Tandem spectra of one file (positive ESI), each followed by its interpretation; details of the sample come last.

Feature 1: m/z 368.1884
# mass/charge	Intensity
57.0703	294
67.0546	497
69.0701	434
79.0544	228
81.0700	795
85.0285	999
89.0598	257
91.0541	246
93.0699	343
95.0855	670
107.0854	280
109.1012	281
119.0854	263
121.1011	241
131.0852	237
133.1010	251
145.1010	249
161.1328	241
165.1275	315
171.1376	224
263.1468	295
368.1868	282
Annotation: Best ion formula, uncertain: C19H30NO4S+. Estimated probability 0.57. It comes off at 5.3 min.
Peaks:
  57.0703 C4H9+
  67.0546 C5H7+
  69.0701 C5H9+
  79.0544 C6H7+
  81.0700 C6H9+
  85.0285 C4H5O2+
  91.0541 C7H7+
  93.0699 C7H9+
  95.0855 C7H11+
  107.0854 C8H11+
  109.1012 C8H13+
  119.0854 C9H11+
  121.1011 C9H13+
  131.0852 C10H11+
  145.1010 C11H13+
  161.1328 C12H17+
  165.1275 C11H17O+
  171.1376 C10H19O2+
  263.1468 C16H23OS+
  368.1868 C19H30NO4S+ (precursor)

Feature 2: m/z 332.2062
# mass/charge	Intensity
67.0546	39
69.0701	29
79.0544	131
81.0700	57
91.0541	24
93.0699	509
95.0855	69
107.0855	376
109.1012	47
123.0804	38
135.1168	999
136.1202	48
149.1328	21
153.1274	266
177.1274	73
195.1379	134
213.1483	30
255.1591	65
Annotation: The ion is C16H30NO6+. Estimated probability 0.97. It comes off at 5.3 min.
Peaks:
  79.0544 C6H7+
  81.0700 C6H9+
  93.0699 C7H9+
  95.0855 C7H11+
  107.0855 C8H11+
  109.1012 C8H13+
  135.1168 C10H15+
  153.1274 C10H17O+
  177.1274 C12H17O+
  195.1379 C12H19O2+
  255.1591 C14H23O4+

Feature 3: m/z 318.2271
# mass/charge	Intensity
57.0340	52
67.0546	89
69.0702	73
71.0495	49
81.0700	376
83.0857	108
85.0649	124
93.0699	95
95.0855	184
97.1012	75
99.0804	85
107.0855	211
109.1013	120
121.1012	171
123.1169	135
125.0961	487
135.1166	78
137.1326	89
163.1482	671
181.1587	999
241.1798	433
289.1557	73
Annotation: The ion is C16H32NO5+. Estimated probability 0.93. It comes off at 5.3 min.
Peaks:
  57.0340 C3H5O+
  67.0546 C5H7+
  69.0702 C5H9+
  71.0495 C4H7O+
  81.0700 C6H9+
  83.0857 C6H11+
  85.0649 C5H9O+
  93.0699 C7H9+
  95.0855 C7H11+
  97.1012 C7H13+
  99.0804 C6H11O+
  107.0855 C8H11+
  109.1013 C8H13+
  121.1012 C9H13+
  123.1169 C9H15+
  125.0961 C8H13O+
  135.1166 C10H15+
  137.1326 C10H17+
  163.1482 C12H19+
  181.1587 C12H21O+
  241.1798 C14H25O3+

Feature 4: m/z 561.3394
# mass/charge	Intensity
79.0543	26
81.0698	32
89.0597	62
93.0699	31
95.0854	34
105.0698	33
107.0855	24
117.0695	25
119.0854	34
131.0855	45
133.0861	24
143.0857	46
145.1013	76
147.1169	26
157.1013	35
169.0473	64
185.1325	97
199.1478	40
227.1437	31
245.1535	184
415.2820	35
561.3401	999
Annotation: C30H50NaO8+; most likely C30H50O8 as [M+Na]+. No structure assigned. Estimated probability 0.92. It comes off at 5.4 min.
Peaks:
  79.0543 C6H7+
  81.0698 C6H9+
  93.0699 C7H9+
  95.0854 C7H11+
  105.0698 C8H9+
  107.0855 C8H11+
  117.0695 C9H9+
  119.0854 C9H11+
  131.0855 C10H11+
  143.0857 C11H11+
  145.1013 C11H13+
  147.1169 C11H15+
  157.1013 C12H13+
  169.0473 C6H10NaO4+
  185.1325 C14H17+
  199.1478 C15H19+
  227.1437 C16H19O+
  245.1535 C16H21O2+
  415.2820 C24H40NaO4+
  561.3401 C30H50NaO8+ (precursor)

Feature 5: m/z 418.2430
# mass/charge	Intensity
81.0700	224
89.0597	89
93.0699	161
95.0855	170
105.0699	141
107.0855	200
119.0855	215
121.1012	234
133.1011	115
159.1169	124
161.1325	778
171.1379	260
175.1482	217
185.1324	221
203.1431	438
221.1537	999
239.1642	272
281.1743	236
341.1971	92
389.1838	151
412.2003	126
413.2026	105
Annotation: C20H36NO8+; most likely C20H32O8 as [M+NH4]+. No structure assigned. Estimated probability 0.99. It comes off at 5.3 min.
Peaks:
  81.0700 C6H9+
  89.0597 C4H9O2+
  93.0699 C7H9+
  95.0855 C7H11+
  105.0699 C8H9+
  107.0855 C8H11+
  119.0855 C9H11+
  121.1012 C9H13+
  159.1169 C12H15+
  161.1325 C12H17+
  171.1379 C10H19O2+
  175.1482 C13H19+
  185.1324 C14H17+
  203.1431 C14H19O+
  221.1537 C14H21O2+
  239.1642 C14H23O3+
  281.1743 C16H25O4+
  341.1971 C18H29O6+

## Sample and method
Sample origin: Homo sapiens
MS platform: Q Exactive
Study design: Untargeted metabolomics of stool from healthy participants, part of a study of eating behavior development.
Method: C18 RP-UHPLC, Q Exactive, positive mode
Material: stool
Clinical group: healthy
Extract: ethanol-water (9:1)
Study: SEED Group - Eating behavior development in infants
